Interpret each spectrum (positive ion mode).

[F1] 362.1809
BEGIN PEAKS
201.0756: 100% <C9H13O5+>
155.0702: 83% <C8H11O3+>
281.1381: 70% <C15H21O5+ (loss of CH7NO3)>
345.1544: 59% <C16H25O8+ (loss of NH3)>
111.0803: 59% <C7H11O+>
327.1432: 53% <C16H23O7+ (loss of H2O + NH3)>
239.1277: 48% <C13H19O4+>
109.0648: 46% <C7H9O+>
127.0752: 45% <C7H11O2+>
173.0806: 39% <C8H13O4+>
113.0597: 38% <C6H9O2+>
111.0441: 37% <C6H7O2+>
123.0804: 33%
145.0856: 31% <C7H13O3+>
97.0646: 31% <C6H9O+>
139.0753: 30% <C8H11O2+>
169.0857: 26% <C9H13O3+>
263.1276: 24% <C15H19O4+ (loss of CH9NO4)>
235.1329: 20% <C14H19O3+>
299.1498: 20% <C15H23O6+ (loss of CH5NO2)>
309.1330: 19% <C16H21O6+ (loss of 2 H2O + NH3)>
101.0597: 18% <C5H9O2+>
193.1221: 18% <C12H17O2+>
181.0857: 17% <C10H13O3+>
221.1171: 17% <C13H17O3+>
175.1115: 17% <C12H15O+>
125.0597: 16% <C7H9O2+>
99.0440: 16% <C5H7O2+>
END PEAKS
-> C16H28NO8+; most likely C16H24O8 as [M+NH4]+. No structure assigned. Elutes at 2.8 min.

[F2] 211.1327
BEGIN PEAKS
151.1117: 100% <C10H15O+ (loss of C2H4O2)>
125.0597: 100% <C7H9O2+ (loss of C5H10O)>
193.1222: 76% <C12H17O2+ (loss of H2O)>
95.0855: 57% <C7H11+>
123.0804: 56%
147.1167: 49% <C11H15+ (loss of CH2O2 + H2O)>
151.0755: 47% <C9H11O2+ (loss of C3H8O)>
165.1274: 46% <C11H17O+ (loss of CH2O2)>
107.0855: 44% <C8H11+>
135.0804: 40% <C9H11O+ (loss of C3H8O2)>
211.1324: 36% <precursor>
175.1116: 34% <C12H15O+ (loss of 2 H2O)>
97.0648: 31% <C6H9O+>
119.0855: 30% <C9H11+ (loss of C3H8O3)>
81.0700: 28% <C6H9+>
179.0702: 28%
109.0648: 27% <C7H9O+>
105.0699: 25% <C8H9+>
123.1167: 24% <C9H15+ (loss of C3H4O3)>
121.0647: 24% <C8H9O+ (loss of C4H10O2)>
133.1011: 23% <C10H13+ (loss of C2H6O3)>
125.0960: 22% <C8H13O+ (loss of C4H6O2)>
93.0699: 21% <C7H9+>
121.1011: 20%
165.0910: 19%
193.0858: 17%
153.0910: 16% <C9H13O2+ (loss of C3H6O)>
109.1012: 16% <C8H13+>
END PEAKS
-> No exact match. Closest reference: 2-(6-hydroxy-6-methyloctyl)-2H-furan-5-one, CCC(C)(O)CCCCCC1C=CC(=O)O1 ([M+H-H2O]+ 209.1536), shifted by +1.9793 (+O -CH2). That gives C12H19O3+. The scaffold is a hypothesis. Elutes at 2.8 min.

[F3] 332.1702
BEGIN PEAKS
169.0859: 100% <C9H13O3+>
167.1067: 46% <C10H15O2+>
109.0648: 40% <C7H9O+>
111.0440: 40% <C6H7O2+>
191.1066: 36% <C12H15O2+>
209.1172: 31% <C12H17O3+>
101.0597: 29% <C5H9O2+>
255.1226: 27% <C13H19O5+ (loss of C2H7NO2)>
227.1278: 23% <C12H19O4+>
237.1120: 22% <C13H17O4+ (loss of C2H9NO3)>
219.1016: 21% <C13H15O3+>
121.1011: 18%
173.0960: 17% <C12H13O+>
139.1117: 16% <C9H15O+>
149.0961: 15% <C10H13O+>
123.0804: 13%
123.1167: 10% <C9H15+>
201.0908: 9% <C13H13O2+>
145.1011: 9% <C11H13+>
315.1440: 8% <C15H23O7+ (loss of NH3)>
269.1382: 7% <C14H21O5+ (loss of CH5NO2)>
297.1333: 5% <C15H21O6+ (loss of H2O + NH3)>
163.1118: 5% <C11H15O+>
127.0752: 5% <C7H11O2+>
332.1708: 4% <precursor>
81.0700: 3%
181.1220: 3%
151.0755: 3%
END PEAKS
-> C15H26NO7+; most likely C15H22O7 as [M+NH4]+. No structure assigned. Elutes at 3.2 min.

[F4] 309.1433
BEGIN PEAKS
291.1339: 100% <C15H19N2O4+ (loss of H2O)>
121.0396: 13% <C6H5N2O+>
309.1430: 13% <precursor>
273.1234: 10% <C15H17N2O3+ (loss of 2 H2O)>
99.0804: 9% <C6H11O+>
123.0804: 4%
109.0648: 3%
107.0855: 3%
99.0440: 2%
121.1012: 2%
125.0961: 2%
END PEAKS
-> C15H21N2O5+; most likely C15H20N2O5 as [M+H]+. No structure assigned. Elutes at 3.2 min.

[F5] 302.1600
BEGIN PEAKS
142.0862: 100%
188.0917: 61% <C8H14NO4+>
179.1065: 37% <C11H15O2+>
123.0804: 36%
127.0389: 34% <C6H7O3+>
99.0439: 28% <C5H7O2+>
256.1906: 28%
167.0702: 25% <C9H11O3+>
113.0598: 25% <C6H9O2+>
101.0596: 24% <C5H9O2+>
225.1122: 21% <C12H17O4+ (loss of C2H7NO2)>
132.0289: 20%
95.0855: 19% <C7H11+>
112.1122: 19%
109.0649: 17% <C7H9O+>
160.0969: 16% <C7H14NO3+>
96.0807: 16%
97.0649: 16% <C6H9O+>
137.0956: 15% <C9H13O+>
155.1065: 14% <C9H15O2+>
111.0441: 14% <C6H7O2+>
109.1012: 13% <C8H13+>
119.0852: 13% <C9H11+>
285.1339: 12% <C14H21O6+ (loss of NH3)>
207.1013: 12% <C12H15O3+ (loss of C2H9NO3)>
239.1276: 12% <C13H19O4+ (loss of CH5NO2)>
267.1230: 11% <C14H19O5+ (loss of H2O + NH3)>
107.0854: 11% <C8H11+>
END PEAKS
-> Ion formula C14H24NO6+; adduct and structure open. Elutes at 3.3 min.

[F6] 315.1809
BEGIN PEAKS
125.0961: 100% <C8H13O+>
111.0440: 66% <C6H7O2+>
107.0855: 65% <C8H11+>
127.0753: 58% <C7H11O2+>
83.0856: 52% <C6H11+>
135.0804: 49% <C9H11O+>
109.1012: 48% <C8H13+>
123.1168: 48% <C9H15+>
143.1066: 48% <C8H15O2+>
251.1641: 34% <C15H23O3+ (loss of CH2O2 + H2O)>
153.0910: 34% <C9H13O2+>
109.0648: 31% <C7H9O+>
181.1586: 30% <C12H21O+>
269.1748: 28% <C15H25O4+ (loss of CH2O2)>
209.1534: 25% <C13H21O2+>
171.1017: 18% <C9H15O3+>
175.1118: 17%
193.1222: 16% <C12H17O2+>
191.1430: 16% <C13H19O+>
121.1012: 15%
297.1691: 15% <C16H25O5+ (loss of H2O)>
165.1275: 14% <C11H17O+>
163.1481: 14% <C12H19+>
233.1537: 13% <C15H21O2+ (loss of CH6O4)>
147.1168: 13% <C11H15+>
223.1692: 12% <C14H23O2+ (loss of C2H4O4)>
81.0700: 12% <C6H9+>
123.0805: 10%
END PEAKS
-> Ion formula C16H27O6+; adduct and structure open. Elutes at 3.4 min.

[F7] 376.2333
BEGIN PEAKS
99.0441: 100% <C5H7O2+>
97.0648: 98% <C6H9O+>
123.0804: 71%
101.0597: 47% <C5H9O2+>
137.0960: 44% <C9H13O+>
199.0963: 39% <C10H15O4+>
153.0910: 37% <C9H13O2+>
95.0855: 36% <C7H11+>
115.0754: 34% <C6H11O2+>
109.0648: 32% <C7H9O+>
109.1013: 27% <C8H13+>
157.0859: 23% <C8H13O3+>
111.0804: 23% <C7H11O+>
165.0908: 16% <C10H13O2+>
169.0862: 16% <C9H13O3+>
125.0962: 15% <C8H13O+>
121.1013: 14%
107.0855: 13% <C8H11+>
113.0596: 12% <C6H9O2+>
93.0699: 12% <C7H9+>
111.0442: 11% <C6H7O2+>
119.0855: 11% <C9H11+>
159.1165: 10% <C12H15+>
177.1276: 10% <C12H17O+>
81.0700: 10% <C6H9+>
125.0599: 10% <C7H9O2+>
195.1380: 9% <C12H19O2+>
135.1169: 9% <C10H15+>
END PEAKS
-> C18H34NO7+; most likely C18H30O7 as [M+NH4]+. No structure assigned. Elutes at 3.5 min.

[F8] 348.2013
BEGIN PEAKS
113.0596: 100% <C6H9O2+>
97.0648: 50% <C6H9O+>
99.0440: 43% <C5H7O2+>
111.0803: 35% <C7H11O+>
115.0755: 34% <C6H11O2+>
127.0752: 31% <C7H11O2+>
109.0648: 29% <C7H9O+>
101.0597: 23% <C5H9O2+>
125.0960: 23% <C8H13O+>
111.0441: 19% <C6H7O2+>
169.0854: 15% <C9H13O3+>
123.0805: 14%
95.0854: 13% <C7H11+>
153.0910: 12% <C9H13O2+>
137.0960: 12% <C9H13O+>
81.0700: 12% <C6H9+>
125.0597: 11% <C7H9O2+>
109.1013: 11% <C8H13+>
107.0855: 10% <C8H11+>
93.0700: 9% <C7H9+>
99.0804: 8% <C6H11O+>
87.0441: 8% <C4H7O2+>
85.0286: 8% <C4H5O2+>
145.0489: 8% <C6H9O4+>
85.0649: 8% <C5H9O+>
119.0855: 7% <C9H11+>
165.0910: 7% <C10H13O2+>
330.2064: 7%
END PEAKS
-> C16H30NO7+; most likely C16H26O7 as [M+NH4]+. No structure assigned. Elutes at 3.5 min.

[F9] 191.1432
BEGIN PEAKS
191.1428: 100% <precursor>
133.1011: 96% <C10H13+ (loss of C3H6O)>
173.1324: 66% <C13H17+ (loss of H2O)>
145.1011: 36% <C11H13+ (loss of C2H6O)>
121.1011: 35%
107.0855: 32% <C8H11+ (loss of C5H8O)>
131.0854: 30% <C10H11+ (loss of C3H8O)>
149.1324: 26% <C11H17+ (loss of C2H2O)>
149.0960: 24% <C10H13O+ (loss of C3H6)>
105.0698: 21% <C8H9+ (loss of C5H10O)>
119.0855: 17% <C9H11+ (loss of C4H8O)>
135.0803: 14% <C9H11O+ (loss of C4H8)>
109.1012: 14% <C8H13+ (loss of C5H6O)>
163.1117: 13% <C11H15O+ (loss of C2H4)>
173.0963: 12%
147.1167: 12% <C11H15+ (loss of C2H4O)>
93.0699: 12% <C7H9+ (loss of C6H10O)>
135.1167: 11% <C10H15+ (loss of C3H4O)>
158.1089: 10% <C12H14+•>
121.0647: 10% <C8H9O+ (loss of C5H10)>
163.1481: 10% <C12H19+ (loss of CO)>
95.0855: 10% <C7H11+ (loss of C6H8O)>
91.0541: 9% <C7H7+>
81.0700: 8% <C6H9+>
109.0647: 8% <C7H9O+ (loss of C6H10)>
163.0754: 7%
107.0491: 6% <C7H7O+ (loss of C6H12)>
79.0543: 6% <C6H7+>
END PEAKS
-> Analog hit: Dihydrojasmonic Acid | CCCCCC1C(=O)CCC1CC(=O)O | [M+H-2H2O]+ | delta +14.0157 | +CH2. Ion formula C13H19O+. Probably one more CH2 (methylated form or homolog); the site is not known. The formula is firmer than the structure. Elutes at 3.6 min.

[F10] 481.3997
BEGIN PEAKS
481.3995: 100% <precursor>
140.1433: 42% <C9H18N+>
342.2638: 11% <C19H36NO4+>
123.1167: 10% <C9H15+>
84.0809: 6% <C5H10N+>
81.0700: 6% <C6H9+>
137.0597: 2% <C8H9O2+>
95.0854: 2% <C7H11+>
123.0805: 2%
109.0648: 1%
97.0650: 1%
464.3715: 1%
121.1011: 1%
107.0854: 1%
139.0755: 1%
END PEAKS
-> C28H53N2O4+; most likely C28H52N2O4 as [M+H]+. No structure assigned. Class: Fatty Acyls. Elutes at 3.6 min.
Possible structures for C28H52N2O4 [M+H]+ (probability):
0.16 Bis(2,2,6,6-tetramethyl-4-piperidyl)sebacate, CC1(C)CC(OC(=O)CCCCCCCCC(=O)OC2CC(C)(C)NC(C)(C)C2)CC(C)(C)N1
0.04 CC1(C)CC(OC(=O)C(CCCCCCCC(=O)O)C2CC(C)(C)NC(C)(C)C2)CC(C)(C)N1
0.03 bis(2,2,4,6-tetramethylpiperidin-4-yl) decanedioate, CC1CC(C)(OC(=O)CCCCCCCCC(=O)OC2(C)CC(C)NC(C)(C)C2)CC(C)(C)N1
0.03 bis(2,2,6,6-tetramethylpiperidin-3-yl) decanedioate, CC1(C)CCC(OC(=O)CCCCCCCCC(=O)OC2CCC(C)(C)NC2(C)C)C(C)(C)N1
0.74 something else

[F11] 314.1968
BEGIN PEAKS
197.1169: 100% <C11H17O3+>
169.0860: 42% <C9H13O3+>
239.1276: 39% <C13H19O4+ (loss of C3H9NO)>
109.0648: 31% <C7H9O+>
137.0961: 30% <C9H13O+>
181.0856: 26% <C10H13O3+>
279.1590: 21% <C16H23O4+ (loss of H2O + NH3)>
297.1694: 20% <C16H25O5+ (loss of NH3)>
125.0959: 19% <C8H13O+>
179.1061: 17% <C11H15O2+>
113.0595: 17% <C6H9O2+>
101.0598: 16% <C5H9O2+>
123.0799: 12%
111.0438: 12% <C6H7O2+>
221.1169: 11% <C13H17O3+ (loss of C3H11NO2)>
237.1488: 11% <C14H21O3+ (loss of C2H7NO2)>
135.0804: 11% <C9H11O+>
222.1495: 11% <C13H20NO2+ (loss of C3H8O3)>
107.0854: 10% <C8H11+>
251.1269: 10% <C14H19O4+ (loss of C2H9NO)>
95.0854: 10% <C7H11+>
261.1484: 9% <C16H21O3+ (loss of 2 H2O + NH3)>
135.1163: 9% <C10H15+>
209.1168: 9% <C12H17O3+>
133.1011: 9% <C10H13+>
123.1166: 9% <C9H15+>
83.0856: 9% <C6H11+>
81.0701: 9% <C6H9+>
END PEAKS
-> C16H28NO5+; most likely C16H24O5 as [M+NH4]+. No structure assigned. Elutes at 3.8 min.

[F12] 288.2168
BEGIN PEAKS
149.1325: 100% <C11H17+>
109.1010: 48% <C8H13+>
189.1638: 30% <C14H21+ (loss of CH9NO4)>
253.1803: 27% <C15H25O3+ (loss of H2O + NH3)>
217.1581: 26% <C15H21O+ (loss of H9NO3)>
175.0155: 18%
159.1166: 17% <C12H15+>
119.0854: 15% <C9H11+>
235.1692: 15% <C15H23O2+ (loss of 2 H2O + NH3)>
107.0855: 14% <C8H11+>
225.1848: 14% <C14H25O2+ (loss of CH5NO2)>
101.0596: 12% <C5H9O2+>
95.0856: 12% <C7H11+>
271.1901: 11% <C15H27O4+ (loss of NH3)>
115.0752: 11% <C6H11O2+>
81.0702: 11% <C6H9+>
176.0193: 11%
137.0959: 11% <C9H13O+>
83.0857: 10% <C6H11+>
125.1324: 9% <C9H17+>
207.1753: 9% <C14H23O+ (loss of CH7NO3)>
104.0707: 9%
165.1636: 8% <C12H21+>
145.1001: 8%
172.1198: 8%
93.0697: 7% <C7H9+>
109.0649: 7% <C7H9O+>
148.1202: 7%
END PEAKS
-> Ion formula C15H30NO4+; adduct and structure open. Elutes at 4.2 min.

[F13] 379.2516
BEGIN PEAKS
123.0804: 100%
107.0855: 78% <C8H11+>
125.0960: 75% <C8H13O+>
109.0647: 66% <C7H9O+>
95.0855: 61% <C7H11+>
109.1011: 61% <C8H13+>
379.2470: 61% <precursor>
209.1168: 56%
121.1010: 56%
127.1117: 54% <C8H15O+>
149.0959: 54% <C10H13O+>
133.1011: 49% <C10H13+>
147.1169: 49% <C11H15+>
111.0804: 48% <C7H11O+>
163.1114: 47% <C11H15O+>
119.0854: 47% <C9H11+>
93.0698: 47% <C7H9+>
81.0700: 45% <C6H9+>
151.1116: 43% <C10H15O+>
135.1165: 43% <C10H15+>
153.0909: 42% <C9H13O2+>
99.0440: 41% <C5H7O2+>
145.1009: 41% <C11H13+>
159.1167: 41% <C12H15+>
135.0802: 40% <C9H11O+>
137.0960: 39% <C9H13O+>
361.2045: 36%
121.0398: 36%
END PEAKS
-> Best formula C19H38O5S as [M+H]+; not identified further. Elutes at 4.4 min.

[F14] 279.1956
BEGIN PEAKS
123.0804: 100%
107.0854: 100% <C8H11+>
279.1951: 97% <precursor>
95.0854: 89% <C7H11+>
109.1011: 89% <C8H13+>
111.0804: 73%
109.0647: 70% <C7H9O+>
81.0700: 70% <C6H9+>
261.1850: 69% <C17H25O2+ (loss of H2O)>
125.0959: 68%
121.1010: 67%
93.0698: 64% <C7H9+>
119.0855: 60% <C9H11+>
149.0960: 59% <C10H13O+>
133.1010: 58% <C10H13+>
151.1116: 57% <C10H15O+>
135.1167: 54% <C10H15+>
123.1167: 49% <C9H15+>
137.0960: 49% <C9H13O+>
145.1009: 45% <C11H13+>
105.0698: 43% <C8H9+>
163.1115: 42% <C11H15O+>
159.1165: 41% <C12H15+>
135.0802: 39% <C9H11O+>
97.0647: 39% <C6H9O+>
173.1326: 31% <C13H17+>
121.0649: 31% <C8H9O+>
175.1116: 29%
END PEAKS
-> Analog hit: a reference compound | CC1=C(CCC(C)CC(=O)O)C2(C)CCCC(C)(C)C2C(=O)C1 | [M+H]+ | delta -42.0470 | -C3H6. That gives C17H26O3 ([M+H]+). The scaffold is a hypothesis. Elutes at 4.4 min.

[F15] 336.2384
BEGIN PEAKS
129.1273: 100% <C8H17O+>
111.1168: 97% <C8H15+>
215.1641: 27% <C12H23O3+>
123.0800: 7%
125.0963: 7% <C8H13O+>
318.2115: 7%
109.1012: 5% <C8H13+>
107.0855: 4% <C8H11+>
109.0647: 4% <C7H9O+>
121.1010: 4%
93.0698: 4%
95.0856: 4%
108.0884: 3%
149.0959: 3%
151.1116: 3%
85.0647: 3%
133.1014: 3%
121.0646: 3%
152.1150: 3%
215.1436: 3%
318.1744: 3%
135.1166: 3%
119.0855: 3%
99.0439: 2%
174.1360: 2%
126.0993: 2%
300.2015: 2%
97.0648: 2%
END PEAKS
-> C16H34NO6+; most likely C16H30O6 as [M+NH4]+. No structure assigned. Elutes at 4.5 min.

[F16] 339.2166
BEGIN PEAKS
109.1011: 100% <C8H13+>
123.0803: 88%
107.0854: 80% <C8H11+>
303.1954: 78% <C19H27O3+ (loss of 2 H2O)>
121.1011: 77%
137.0960: 75% <C9H13O+>
95.0855: 73% <C7H11+>
149.1325: 72% <C11H17+>
175.1117: 69% <C12H15O+>
321.2064: 63% <C19H29O4+ (loss of H2O)>
111.0440: 61% <C6H7O2+>
109.0647: 59% <C7H9O+>
81.0701: 57% <C6H9+>
339.2162: 50% <precursor>
93.0699: 46% <C7H9+>
285.1851: 43% <C19H25O2+ (loss of 3 H2O)>
123.1169: 43% <C9H15+>
125.0960: 42% <C8H13O+>
113.0596: 41% <C6H9O2+>
111.0804: 41% <C7H11O+>
149.0964: 40% <C10H13O+>
133.1011: 39% <C10H13+>
119.0853: 38% <C9H11+>
135.1167: 38% <C10H15+>
83.0856: 38% <C6H11+>
135.0802: 36% <C9H11O+>
147.1171: 34% <C11H15+>
159.1167: 34% <C12H15+>
END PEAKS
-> Ion formula C19H31O5+; adduct and structure open. Elutes at 4.7 min.

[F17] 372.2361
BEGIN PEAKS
127.0753: 100% <C7H11O2+>
99.0804: 73% <C6H11O+>
113.0597: 54% <C6H9O2+>
109.1012: 35% <C8H13+>
95.0855: 30% <C7H11+>
355.2131: 26%
125.0958: 26% <C8H13O+>
107.0857: 24% <C8H11+>
81.0700: 24% <C6H9+>
167.1068: 23% <C10H15O2+>
121.1015: 23%
93.0698: 22% <C7H9+>
123.0803: 21%
111.0804: 20% <C7H11O+>
123.1168: 19% <C9H15+>
109.0646: 19% <C7H9O+>
137.0957: 15% <C9H13O+>
133.1013: 14% <C10H13+>
119.0856: 14% <C9H11+>
101.0596: 13% <C5H9O2+>
337.2388: 13%
151.1119: 12% <C10H15O+>
337.2005: 12% <C19H29O5+ (loss of H2O + NH3)>
97.0648: 12% <C6H9O+>
99.0438: 12% <C5H7O2+>
139.1119: 12% <C9H15O+>
149.0958: 12% <C10H13O+>
155.1075: 11% <C9H15O2+>
END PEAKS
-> C19H34NO6+; most likely C19H30O6 as [M+NH4]+. No structure assigned. Elutes at 4.7 min.

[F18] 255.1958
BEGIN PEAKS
109.1012: 100% <C8H13+>
237.1848: 93% <C15H25O2+ (loss of H2O)>
191.1794: 85% <C14H23+ (loss of CH2O2 + H2O)>
121.1011: 76%
107.0855: 70% <C8H11+>
95.0855: 57% <C7H11+>
219.1746: 56% <C15H23O+ (loss of 2 H2O)>
177.1637: 51% <C13H21+ (loss of C2H6O3)>
161.1325: 46% <C12H17+ (loss of C3H10O3)>
135.1169: 42% <C10H15+>
179.1429: 41% <C12H19O+ (loss of C3H8O2)>
137.0960: 34% <C9H13O+>
151.1116: 32% <C10H15O+>
83.0856: 27% <C6H11+>
113.0596: 25% <C6H9O2+>
111.0805: 25% <C7H11O+>
175.1480: 24% <C13H19+ (loss of C2H8O3)>
85.0647: 22% <C5H9O+>
123.0805: 22%
177.1275: 21% <C12H17O+ (loss of C3H10O2)>
119.0854: 21% <C9H11+>
123.1166: 19% <C9H15+>
81.0700: 18% <C6H9+>
201.1638: 17% <C15H21+ (loss of 3 H2O)>
159.1169: 17% <C12H15+ (loss of C3H12O3)>
133.1010: 17% <C10H13+>
151.1479: 16% <C11H19+>
125.0960: 16% <C8H13O+>
END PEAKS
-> Ion formula C15H27O3+; adduct and structure open. Elutes at 4.9 min.

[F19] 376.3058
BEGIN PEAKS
173.1173: 100% <C9H17O3+>
109.1013: 87% <C8H13+>
155.1066: 55% <C9H15O2+>
277.2155: 39% <C18H29O2+ (loss of C2H13NO3)>
95.0853: 38% <C7H11+>
81.0700: 37% <C6H9+>
201.1484: 36% <C11H21O3+>
107.0853: 35% <C8H11+>
93.0698: 31% <C7H9+>
119.0855: 28% <C9H11+>
125.0961: 27% <C8H13O+>
123.0805: 24%
97.1012: 22% <C7H13+>
121.1012: 21%
83.0858: 19% <C6H11+>
99.0440: 19% <C5H7O2+>
137.0963: 18% <C9H13O+>
105.0699: 18% <C8H9+>
135.1167: 17% <C10H15+>
99.0803: 17% <C6H11O+>
159.1171: 17% <C12H15+>
149.1321: 17% <C11H17+>
109.0647: 16% <C7H9O+>
217.1440: 16% <C11H21O4+>
111.0804: 15% <C7H11O+>
123.1166: 15% <C9H15+>
97.0649: 15% <C6H9O+>
83.0494: 15% <C5H7O+>
END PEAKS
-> Ion formula C20H42NO5+; adduct and structure open. Elutes at 5.1 min.

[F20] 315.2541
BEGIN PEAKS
109.1012: 100% <C8H13+>
123.1167: 56% <C9H15+>
95.0855: 56% <C7H11+>
121.1010: 47%
81.0701: 40% <C6H9+>
269.2479: 34% <C17H33O2+ (loss of CH2O2)>
133.1009: 33% <C10H13+>
107.0854: 32% <C8H11+>
83.0858: 32% <C6H11+>
119.0852: 31% <C9H11+>
145.1010: 30% <C11H13+>
137.1324: 29% <C10H17+>
135.1169: 27% <C10H15+>
159.1166: 25% <C12H15+>
127.1118: 23% <C8H15O+>
93.0700: 23% <C7H9+>
149.1324: 23% <C11H17+>
105.0699: 20% <C8H9+>
147.1168: 19% <C11H15+>
187.1483: 19%
85.0648: 19% <C5H9O+>
111.1168: 19% <C8H15+>
137.0962: 16% <C9H13O+>
97.1013: 16% <C7H13+>
123.0802: 16%
297.2213: 15%
125.0962: 15% <C8H13O+>
177.1637: 14%
END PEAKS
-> Ion formula C18H35O4+; adduct and structure open. Elutes at 5.4 min.

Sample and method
Organism listed for the study: Homo sapiens
Instrument: Q Exactive
Material: surface swab
Setting: house
Extract: ethanol
Study: Homechem LCMS data
